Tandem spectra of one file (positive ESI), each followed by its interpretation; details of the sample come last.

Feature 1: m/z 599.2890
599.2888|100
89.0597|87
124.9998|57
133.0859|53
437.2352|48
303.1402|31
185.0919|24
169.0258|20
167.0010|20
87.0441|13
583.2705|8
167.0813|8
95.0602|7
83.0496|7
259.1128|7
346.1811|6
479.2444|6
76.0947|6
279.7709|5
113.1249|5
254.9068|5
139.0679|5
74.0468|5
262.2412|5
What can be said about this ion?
Likely formula C24H48O15 ([M+Na]+, ion C24H48NaO15+). Class: Organooxygen compounds. This ion alone may not settle the call. RT = 2.5 min.
Assigned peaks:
83.0496 C5H7O+
87.0441 C4H7O2+
89.0597 C4H9O2+
437.2352 C18H38NaO10+
599.2888 C24H48NaO15+ precursor

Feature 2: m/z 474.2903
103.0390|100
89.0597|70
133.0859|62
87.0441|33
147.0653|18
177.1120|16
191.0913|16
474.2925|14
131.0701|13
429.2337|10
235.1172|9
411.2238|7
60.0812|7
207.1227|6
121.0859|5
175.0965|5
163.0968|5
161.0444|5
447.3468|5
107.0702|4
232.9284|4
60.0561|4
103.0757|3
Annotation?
Likely formula C20H40O11 ([M+NH4]+, ion C20H44NO11+). RT = 2.5 min.
Ranked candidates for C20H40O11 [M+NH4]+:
CCOC(=O)COCCOCCOCCOCCOCCOCCOCCOCCO (in silico) 0.19
not listed 0.81
Assigned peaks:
87.0441 C4H7O2+
89.0597 C4H9O2+
103.0390 C4H7O3+
121.0859 C5H13O3+
131.0701 C6H11O3+
147.0653 C6H11O4+
161.0444 C6H9O5+
163.0968 C7H15O4+
175.0965 C8H15O4+
177.1120 C8H17O4+
191.0913 C8H15O5+
207.1227 C9H19O5+
235.1172 C10H19O6+
429.2337 C18H37O11+ (loss of C2H7N)
474.2925 C20H44NO11+ precursor

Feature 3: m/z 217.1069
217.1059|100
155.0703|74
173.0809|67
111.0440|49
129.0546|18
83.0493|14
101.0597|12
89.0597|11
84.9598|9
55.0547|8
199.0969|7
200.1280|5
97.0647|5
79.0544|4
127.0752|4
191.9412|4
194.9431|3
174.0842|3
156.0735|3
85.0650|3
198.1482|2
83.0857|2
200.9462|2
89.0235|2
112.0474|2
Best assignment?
Composition C10H17O5+; not identified further. RT = 2.6 min.
Assigned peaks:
55.0547 C4H7+
79.0544 C6H7+
83.0493 C5H7O+
89.0597 C4H9O2+
97.0647 C6H9O+
101.0597 C5H9O2+
111.0440 C6H7O2+
127.0752 C7H11O2+ (loss of C3H6O3)
129.0546 C6H9O3+ (loss of C4H8O2)
155.0703 C8H11O3+ (loss of C2H6O2)
173.0809 C8H13O4+ (loss of C2H4O)
199.0969 C10H15O4+ (loss of H2O)
217.1059 C10H17O5+ precursor

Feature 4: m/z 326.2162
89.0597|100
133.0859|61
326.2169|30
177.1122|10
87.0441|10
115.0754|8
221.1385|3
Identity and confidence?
Likely formula C14H28O7 ([M+NH4]+, ion C14H32NO7+). RT = 2.5 min.
Ranked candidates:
21-Crown-7, C1COCCOCCOCCOCCOCCOCCO1 as [M+NH4]+ 0.45
C=COCCOCCOCCOCCOCCOCCO as [M+NH4]+ 0.12
2-methyl-1,3,6,9,12,15,18-heptaoxacycloicosane, CC1OCCOCCOCCOCCOCCOCCO1 as [M+NH4]+ 0.07
NCCOCCOCCOCCOCCOCCOCCO as [M+H]+ 0.03
not listed 0.33
Assigned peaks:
87.0441 C4H7O2+
89.0597 C4H9O2+
115.0754 C6H11O2+
177.1122 C8H17O4+
326.2169 C14H32NO7+ precursor

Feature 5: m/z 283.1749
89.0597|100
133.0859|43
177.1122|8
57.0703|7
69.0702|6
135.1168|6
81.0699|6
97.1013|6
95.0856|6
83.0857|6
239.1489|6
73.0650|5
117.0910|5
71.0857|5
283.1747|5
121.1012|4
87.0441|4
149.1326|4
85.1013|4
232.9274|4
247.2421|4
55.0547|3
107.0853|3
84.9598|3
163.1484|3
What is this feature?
Level 3: C12H26O7 | [M+H]+ | Hexaethylene glycol or isomer | OCCOCCOCCOCCOCCOCCO. (Organooxygen compounds). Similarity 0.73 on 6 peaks. RT = 2.5 min.
Assigned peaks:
87.0441 C4H7O2+
89.0597 C4H9O2+
177.1122 C8H17O4+
239.1489 C10H23O6+ (loss of C2H4O)
283.1747 C12H27O7+ precursor

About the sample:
Organism: Homo sapiens
MS platform: Q Exactive
Study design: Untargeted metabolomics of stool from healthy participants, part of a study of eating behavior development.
Method: C18 RP-UHPLC, Q Exactive, positive mode
Material: stool
Extract: ethanol-water (9:1)
Clinical group: healthy
Title: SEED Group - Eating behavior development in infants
